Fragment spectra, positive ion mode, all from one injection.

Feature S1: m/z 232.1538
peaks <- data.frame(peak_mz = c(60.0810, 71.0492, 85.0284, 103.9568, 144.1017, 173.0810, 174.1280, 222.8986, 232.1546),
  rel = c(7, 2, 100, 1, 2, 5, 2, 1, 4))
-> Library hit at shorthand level: CAR 4:0 | C11H22NO4 | [M]+. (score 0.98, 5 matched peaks). Retention time: 7.3 min. Energy setting: 40.
Peak assignments: 232.1546 = C11H22NO4+ precursor | 173.0810 = C8H13O4+ loss of C3H9N | 144.1017 = C7H14NO2+ loss of C4H8O2 | 85.0284 = C4H5O2+ loss of C7H17NO2 | 71.0492 = C4H7O+ loss of C7H15NO3 | 60.0810 = C3H10N+ loss of C8H12O4

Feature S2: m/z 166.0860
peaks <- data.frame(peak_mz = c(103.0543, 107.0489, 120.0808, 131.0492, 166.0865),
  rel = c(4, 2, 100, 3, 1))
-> C9H11NO2, seen as [M+H]+; assigned to Phenylalanine, NC(Cc1ccccc1)C(=O)O. Likely class: Carboxylic acids and derivatives. Retention time: 7.1 min. Energy setting: 40.
Structure candidates for C9H11NO2 [M+H]+, most likely first: Phenylalanine, NC(Cc1ccccc1)C(=O)O, p=0.94 | none of these, p=0.06
Peak assignments: 166.0865 = C9H12NO2+ precursor | 120.0808 = C8H10N+ phenylalanine immonium | 103.0543 = C8H7+ loss of CH5NO2

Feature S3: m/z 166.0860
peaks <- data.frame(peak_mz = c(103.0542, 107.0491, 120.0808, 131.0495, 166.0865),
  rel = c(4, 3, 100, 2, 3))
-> C9H11NO2, seen as [M+H]+; assigned to Phenylalanine, NC(Cc1ccccc1)C(=O)O. Likely class: Carboxylic acids and derivatives. Retention time: 7.3 min. Energy setting: 40.
Structure candidates for C9H11NO2 [M+H]+, most likely first: Phenylalanine, NC(Cc1ccccc1)C(=O)O, p=0.94 | none of these, p=0.06
Peak assignments: 166.0865 = C9H12NO2+ precursor | 120.0808 = C8H10N+ phenylalanine immonium

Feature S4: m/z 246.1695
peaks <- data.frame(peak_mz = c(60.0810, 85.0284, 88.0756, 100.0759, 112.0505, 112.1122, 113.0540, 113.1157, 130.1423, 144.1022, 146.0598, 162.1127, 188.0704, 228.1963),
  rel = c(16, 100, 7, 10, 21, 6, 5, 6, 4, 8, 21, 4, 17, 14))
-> Composition C12H24NO4+; not identified further. Retention time: 7.4 min. Energy setting: 40.
Peak assignments: 144.1022 = C7H14NO2+ loss of C5H10O2 | 112.1122 = C7H14N+ loss of C5H10O4 | 100.0759 = C5H10NO+ loss of C7H14O3 | 88.0756 = C4H10NO+ loss of C8H14O3 | 85.0284 = C4H5O2+ loss of C8H19NO2 | 60.0810 = C3H10N+ loss of C9H14O4

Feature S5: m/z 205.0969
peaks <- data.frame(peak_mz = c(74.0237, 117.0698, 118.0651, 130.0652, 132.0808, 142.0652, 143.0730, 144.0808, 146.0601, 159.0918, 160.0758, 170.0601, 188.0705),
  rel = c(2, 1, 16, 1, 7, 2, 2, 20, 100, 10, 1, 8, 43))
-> Level 2: Tryptophan | C11H12N2O2 | [M+H]+ | NC(Cc1c[nH]c2ccccc12)C(=O)O. Compound class: Organoheterocyclic compounds > Indoles and derivatives. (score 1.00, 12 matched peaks). Retention time: 7.0 min. Energy setting: 40.
Peak assignments: 188.0705 = C11H10NO2+ loss of NH3 | 170.0601 = C11H8NO+ loss of H2O + NH3 | 160.0758 = C10H10NO+ loss of CH3NO | 159.0918 = C10H11N2+ tryptophan immonium | 146.0601 = C9H8NO+ loss of C2H5NO | 144.0808 = C10H10N+ loss of CH3NO2 | 142.0652 = C10H8N+ loss of CH5NO2 | 132.0808 = C9H10N+ (*Cc1c[nH]c2ccccc12) | 130.0652 = C9H8N+ indolylmethyl (quinolinium) | 118.0651 = C8H8N+ (*c1c[nH]c2ccccc12) | 117.0698 = C9H9+ loss of C2H4N2O2 | 74.0237 = C2H4NO2+ loss of C9H9N

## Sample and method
Source: Mus musculus
Mass spectrometer: Thermo Q Exactive Orbitrap
Sample: dose: 100 mg/kg; time: 2 hours after treatment; treatment: arginase inhibitor CB-1158; material: tumor interstitial fluid (pancreatic ductal adenocarcinoma); chromatography: HILIC; XBridge Amide (100 x 4.6mm,3.5um)
Title: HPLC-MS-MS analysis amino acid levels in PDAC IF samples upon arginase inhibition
